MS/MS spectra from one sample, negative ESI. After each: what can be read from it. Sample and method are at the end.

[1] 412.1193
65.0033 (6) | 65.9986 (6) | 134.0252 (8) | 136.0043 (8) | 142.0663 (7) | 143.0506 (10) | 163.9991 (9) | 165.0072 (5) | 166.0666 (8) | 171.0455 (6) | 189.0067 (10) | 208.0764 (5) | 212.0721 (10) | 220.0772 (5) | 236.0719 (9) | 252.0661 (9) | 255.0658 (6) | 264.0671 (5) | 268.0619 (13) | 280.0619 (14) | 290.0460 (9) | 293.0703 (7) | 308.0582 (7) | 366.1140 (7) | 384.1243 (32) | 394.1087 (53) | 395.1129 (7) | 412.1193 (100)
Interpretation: Ion formula probably C25H18NO5-. Collision energy 27.5.

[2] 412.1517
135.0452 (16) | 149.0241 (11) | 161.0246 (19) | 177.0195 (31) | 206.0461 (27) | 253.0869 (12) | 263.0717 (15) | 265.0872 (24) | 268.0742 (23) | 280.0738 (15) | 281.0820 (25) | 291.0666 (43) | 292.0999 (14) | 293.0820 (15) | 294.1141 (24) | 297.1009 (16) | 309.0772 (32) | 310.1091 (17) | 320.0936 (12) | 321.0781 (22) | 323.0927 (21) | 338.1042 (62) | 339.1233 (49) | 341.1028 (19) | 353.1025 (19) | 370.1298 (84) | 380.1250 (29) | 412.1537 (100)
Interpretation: Best formula C21H23N3O6 as [M-H]-; not identified further. Collision energy 27.5.

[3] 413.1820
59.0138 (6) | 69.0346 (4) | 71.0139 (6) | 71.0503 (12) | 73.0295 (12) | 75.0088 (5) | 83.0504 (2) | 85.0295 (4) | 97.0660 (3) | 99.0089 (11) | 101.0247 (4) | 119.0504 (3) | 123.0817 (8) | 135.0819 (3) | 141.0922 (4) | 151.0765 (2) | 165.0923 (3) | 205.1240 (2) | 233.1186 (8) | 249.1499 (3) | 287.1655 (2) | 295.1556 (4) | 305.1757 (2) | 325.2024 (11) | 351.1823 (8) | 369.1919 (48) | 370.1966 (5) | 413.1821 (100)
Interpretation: Fragments: 369.1919 C19H29O7-, 325.2024 C18H29O5-, 123.0817 C8H11O-, 99.0089 C4H3O3-, 73.0295 C3H5O2-, 71.0503 C4H7O-. Likely formula C20H30O9 ([M-H]-, ion C20H29O9-). Collision energy 27.5.

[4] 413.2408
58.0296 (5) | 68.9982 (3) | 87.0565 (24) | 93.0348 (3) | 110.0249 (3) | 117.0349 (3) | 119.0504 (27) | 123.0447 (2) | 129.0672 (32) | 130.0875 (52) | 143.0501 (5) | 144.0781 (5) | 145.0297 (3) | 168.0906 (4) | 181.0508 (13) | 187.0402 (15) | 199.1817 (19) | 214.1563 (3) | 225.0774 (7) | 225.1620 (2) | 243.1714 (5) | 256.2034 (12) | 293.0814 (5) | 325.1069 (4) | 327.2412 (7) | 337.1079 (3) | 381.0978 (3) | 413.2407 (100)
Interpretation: Likely formula C19H34N4O6 ([M-H]-, ion C19H33N4O6-). Collision energy 27.5.

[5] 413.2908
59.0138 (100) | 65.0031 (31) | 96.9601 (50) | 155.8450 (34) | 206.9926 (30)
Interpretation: Composition C23H41O6-; not identified further. Collision energy 27.5.

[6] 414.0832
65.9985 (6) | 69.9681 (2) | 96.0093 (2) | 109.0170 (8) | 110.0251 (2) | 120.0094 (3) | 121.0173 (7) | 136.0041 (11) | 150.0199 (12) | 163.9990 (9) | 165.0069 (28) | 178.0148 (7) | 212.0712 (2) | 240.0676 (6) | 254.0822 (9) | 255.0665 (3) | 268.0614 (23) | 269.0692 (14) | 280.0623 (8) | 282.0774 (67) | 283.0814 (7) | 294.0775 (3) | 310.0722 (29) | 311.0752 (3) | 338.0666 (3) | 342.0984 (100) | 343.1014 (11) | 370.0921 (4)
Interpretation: Peaks explained: 342.0984 C18H16NO6-, 310.0722 C17H12NO5-, 282.0774 C16H12NO4-, 268.0614 C15H10NO4-. Likely formula C20H17NO9 ([M-H]-, ion C20H16NO9-). Collision energy 27.5.

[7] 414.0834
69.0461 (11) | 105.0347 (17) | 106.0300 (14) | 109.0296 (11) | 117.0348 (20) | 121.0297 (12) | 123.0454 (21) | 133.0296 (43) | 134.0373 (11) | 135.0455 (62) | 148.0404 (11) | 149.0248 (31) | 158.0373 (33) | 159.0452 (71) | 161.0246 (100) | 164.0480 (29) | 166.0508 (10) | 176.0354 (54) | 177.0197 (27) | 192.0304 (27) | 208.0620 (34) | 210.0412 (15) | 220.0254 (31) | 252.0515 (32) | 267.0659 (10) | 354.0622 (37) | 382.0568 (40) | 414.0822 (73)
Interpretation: Composition C20H16NO9-; not identified further. Collision energy 27.5.

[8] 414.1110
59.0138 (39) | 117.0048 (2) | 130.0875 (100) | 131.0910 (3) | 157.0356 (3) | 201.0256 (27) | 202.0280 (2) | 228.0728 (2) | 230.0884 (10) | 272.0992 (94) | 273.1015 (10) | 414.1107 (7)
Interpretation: Level 4: C18H20F3N3O3S | [M-H]-. Collision energy 27.5.

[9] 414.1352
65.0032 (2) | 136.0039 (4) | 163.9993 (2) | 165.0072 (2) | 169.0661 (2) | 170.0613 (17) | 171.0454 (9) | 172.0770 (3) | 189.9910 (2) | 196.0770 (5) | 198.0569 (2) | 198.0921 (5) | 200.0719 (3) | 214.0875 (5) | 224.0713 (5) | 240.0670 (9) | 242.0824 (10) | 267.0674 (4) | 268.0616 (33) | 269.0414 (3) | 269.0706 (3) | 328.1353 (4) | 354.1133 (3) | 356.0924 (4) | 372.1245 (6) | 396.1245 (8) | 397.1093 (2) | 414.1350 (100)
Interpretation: Assigned ions: 396.1245 C25H18NO4-, 268.0616 C15H10NO4-, 242.0824 C14H12NO3-, 240.0670 C14H10NO3-, 171.0454 C11H7O2-, 170.0613 C11H8NO-. Composition C25H20NO5-; not identified further. Collision energy 27.5.

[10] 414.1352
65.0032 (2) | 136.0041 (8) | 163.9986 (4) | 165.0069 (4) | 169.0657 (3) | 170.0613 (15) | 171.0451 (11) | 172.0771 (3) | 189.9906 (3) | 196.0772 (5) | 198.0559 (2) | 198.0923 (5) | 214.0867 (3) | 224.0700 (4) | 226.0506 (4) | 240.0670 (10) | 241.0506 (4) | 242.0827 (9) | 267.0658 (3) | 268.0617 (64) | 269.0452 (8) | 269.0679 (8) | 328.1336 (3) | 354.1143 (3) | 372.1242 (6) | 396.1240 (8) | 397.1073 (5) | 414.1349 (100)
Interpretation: Composition C25H20NO5-; not identified further. Collision energy 27.5.

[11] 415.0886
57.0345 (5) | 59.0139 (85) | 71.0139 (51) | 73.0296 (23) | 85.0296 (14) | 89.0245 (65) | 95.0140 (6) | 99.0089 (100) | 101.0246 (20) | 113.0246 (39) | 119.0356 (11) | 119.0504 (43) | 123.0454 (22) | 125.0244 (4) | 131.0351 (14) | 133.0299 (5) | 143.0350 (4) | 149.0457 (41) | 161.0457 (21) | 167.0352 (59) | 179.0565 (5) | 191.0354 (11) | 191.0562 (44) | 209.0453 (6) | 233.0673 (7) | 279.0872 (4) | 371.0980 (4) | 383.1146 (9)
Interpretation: Peaks explained: 99.0089 C4H3O3-, 59.0139 C2H3O2-. Ion formula probably C17H19O12-. Collision energy 27.5.

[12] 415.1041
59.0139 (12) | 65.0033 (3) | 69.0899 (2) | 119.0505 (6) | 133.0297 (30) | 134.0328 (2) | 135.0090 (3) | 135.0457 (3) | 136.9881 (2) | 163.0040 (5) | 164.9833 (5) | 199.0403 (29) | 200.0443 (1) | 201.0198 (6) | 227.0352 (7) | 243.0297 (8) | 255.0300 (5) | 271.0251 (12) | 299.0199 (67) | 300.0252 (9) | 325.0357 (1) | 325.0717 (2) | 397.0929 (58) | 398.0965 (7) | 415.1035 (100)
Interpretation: Likely formula C21H20O9 ([M-H]-, ion C21H19O9-). Collision energy 27.5.

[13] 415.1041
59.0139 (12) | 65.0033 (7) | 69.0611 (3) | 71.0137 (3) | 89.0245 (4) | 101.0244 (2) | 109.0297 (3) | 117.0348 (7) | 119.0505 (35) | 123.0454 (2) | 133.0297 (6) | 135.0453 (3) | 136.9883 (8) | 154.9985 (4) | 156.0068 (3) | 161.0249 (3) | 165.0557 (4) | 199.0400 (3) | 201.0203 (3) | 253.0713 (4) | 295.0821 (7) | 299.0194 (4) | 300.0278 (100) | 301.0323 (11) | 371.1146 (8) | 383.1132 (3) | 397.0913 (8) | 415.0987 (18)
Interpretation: Assigned ions: 119.0505 C8H7O-, 59.0139 C2H3O2-. Likely formula C21H20O9 ([M-H]-, ion C21H19O9-). Collision energy 27.5.

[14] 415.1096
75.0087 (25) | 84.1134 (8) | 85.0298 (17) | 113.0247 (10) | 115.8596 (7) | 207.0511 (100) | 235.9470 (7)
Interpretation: Peaks explained: 207.0511 C7H11O7-, 113.0247 C5H5O3-, 85.0298 C4H5O2-, 75.0087 C2H3O3-. Ion formula probably C14H23O14-. Collision energy 27.5.

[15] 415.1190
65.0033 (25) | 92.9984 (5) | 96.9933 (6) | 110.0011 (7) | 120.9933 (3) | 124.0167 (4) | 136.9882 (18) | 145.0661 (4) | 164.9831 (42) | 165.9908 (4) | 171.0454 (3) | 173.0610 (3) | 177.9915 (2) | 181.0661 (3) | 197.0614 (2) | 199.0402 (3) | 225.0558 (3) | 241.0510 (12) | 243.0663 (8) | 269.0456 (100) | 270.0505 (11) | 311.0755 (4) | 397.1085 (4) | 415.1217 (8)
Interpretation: Fragments: 269.0456 C15H9O5-, 243.0663 C14H11O4-, 241.0510 C14H9O4-, 65.0033 C4HO-. Likely formula C25H20O6 ([M-H]-, ion C25H19O6-). Collision energy 27.5.

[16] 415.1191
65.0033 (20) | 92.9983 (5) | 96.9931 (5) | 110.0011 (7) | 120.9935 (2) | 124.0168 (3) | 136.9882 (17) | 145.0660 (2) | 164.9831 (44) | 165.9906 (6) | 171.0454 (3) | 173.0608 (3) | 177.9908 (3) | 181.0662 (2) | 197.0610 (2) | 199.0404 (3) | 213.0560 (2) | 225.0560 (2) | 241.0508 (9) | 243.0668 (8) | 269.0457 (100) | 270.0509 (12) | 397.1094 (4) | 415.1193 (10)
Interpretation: Likely formula C25H20O6 ([M-H]-, ion C25H19O6-). Collision energy 27.5.

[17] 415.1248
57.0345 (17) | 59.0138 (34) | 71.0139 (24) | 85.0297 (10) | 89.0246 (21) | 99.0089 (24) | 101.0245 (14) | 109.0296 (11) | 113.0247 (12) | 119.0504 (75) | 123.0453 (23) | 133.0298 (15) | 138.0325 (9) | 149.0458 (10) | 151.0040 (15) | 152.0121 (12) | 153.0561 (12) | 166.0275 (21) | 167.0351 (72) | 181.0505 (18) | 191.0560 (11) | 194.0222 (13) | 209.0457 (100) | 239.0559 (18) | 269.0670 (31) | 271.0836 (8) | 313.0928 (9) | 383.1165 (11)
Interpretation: Main product ions: 209.0457 C10H9O5-, 167.0351 C8H7O4-, 119.0504 C8H7O-. Likely formula C18H24O11 ([M-H]-, ion C18H23O11-). Collision energy 27.5.
Candidates for C18H24O11 [M-H]-, with the chance of each: 0.23 COc1cc(C(=O)OCC2OC(OC(C)(C)C(=O)O)C(O)C(O)C2O)ccc1O (in silico) | 0.77 other

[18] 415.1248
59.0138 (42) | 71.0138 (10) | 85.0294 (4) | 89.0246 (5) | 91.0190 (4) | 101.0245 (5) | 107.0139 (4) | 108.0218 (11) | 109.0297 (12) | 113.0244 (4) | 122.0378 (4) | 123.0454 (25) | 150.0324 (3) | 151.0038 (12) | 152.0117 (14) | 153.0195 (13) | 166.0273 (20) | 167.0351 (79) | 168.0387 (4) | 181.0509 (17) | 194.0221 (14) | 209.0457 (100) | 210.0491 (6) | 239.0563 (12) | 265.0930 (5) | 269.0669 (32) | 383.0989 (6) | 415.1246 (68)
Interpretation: Level 3: related to the [M-H]- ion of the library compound, COc1cc(C(=O)OCC2OC(OC(C)(C)C(=O)O)C(O)C(O)C2O)cc(OC)c1O, with -CH2O (-30.0106 Da). Likely C18H24O11, observed as [M-H]-. Treat the relationship as a lead only. Collision energy 27.5.

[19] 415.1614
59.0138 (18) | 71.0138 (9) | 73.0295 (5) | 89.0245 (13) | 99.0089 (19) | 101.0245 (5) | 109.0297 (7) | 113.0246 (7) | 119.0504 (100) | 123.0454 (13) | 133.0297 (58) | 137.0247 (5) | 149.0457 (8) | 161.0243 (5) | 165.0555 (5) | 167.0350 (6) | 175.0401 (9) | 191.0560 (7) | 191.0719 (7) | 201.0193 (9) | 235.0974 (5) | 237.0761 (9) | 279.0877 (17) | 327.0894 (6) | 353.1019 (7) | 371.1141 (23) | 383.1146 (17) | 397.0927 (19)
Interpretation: Likely formula C19H28O10 ([M-H]-, ion C19H27O10-). Collision energy 27.5.
Candidates for C19H28O10 [M-H]-, with the chance of each: 0.05 CC1OC(OCCc2ccc(O)cc2)C(OC2OCC(O)(CO)C2O)C(O)C1O (in silico) | 0.05 Phenylethanol + Hex-Pen, OCC1(O)COC(OCC2OC(OCCc3ccccc3)C(O)C(O)C2O)C1O | 0.90 other

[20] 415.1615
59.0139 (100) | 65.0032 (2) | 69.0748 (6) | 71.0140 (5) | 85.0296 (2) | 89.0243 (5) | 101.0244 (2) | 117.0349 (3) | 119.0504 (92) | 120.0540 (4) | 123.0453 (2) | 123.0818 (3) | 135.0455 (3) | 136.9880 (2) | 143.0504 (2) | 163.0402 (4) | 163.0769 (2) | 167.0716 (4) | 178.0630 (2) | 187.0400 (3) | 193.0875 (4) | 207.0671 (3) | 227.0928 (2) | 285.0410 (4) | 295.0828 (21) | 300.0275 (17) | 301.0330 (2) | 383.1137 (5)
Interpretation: Composition C19H27O10-; not identified further. Collision energy 27.5.

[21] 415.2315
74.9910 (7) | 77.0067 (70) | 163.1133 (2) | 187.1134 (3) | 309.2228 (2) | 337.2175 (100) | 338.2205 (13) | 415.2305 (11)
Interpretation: Main product ions: 337.2175 C23H29O2-, 77.0067 C2H5OS-. Composition C25H35O3S-; not identified further. Collision energy 27.5.

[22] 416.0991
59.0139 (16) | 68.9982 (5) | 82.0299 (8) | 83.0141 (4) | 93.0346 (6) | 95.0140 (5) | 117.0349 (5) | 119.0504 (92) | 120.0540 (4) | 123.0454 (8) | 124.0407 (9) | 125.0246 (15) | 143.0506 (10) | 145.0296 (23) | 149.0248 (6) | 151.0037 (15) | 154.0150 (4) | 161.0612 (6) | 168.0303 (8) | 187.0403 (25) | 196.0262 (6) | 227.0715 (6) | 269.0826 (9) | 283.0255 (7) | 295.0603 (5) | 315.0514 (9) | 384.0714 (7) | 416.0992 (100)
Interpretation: Ion formula probably C20H18NO9-. Collision energy 27.5.

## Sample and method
Source given for the study: Scutellaria barbata
Instrument: Q Exactive
Project: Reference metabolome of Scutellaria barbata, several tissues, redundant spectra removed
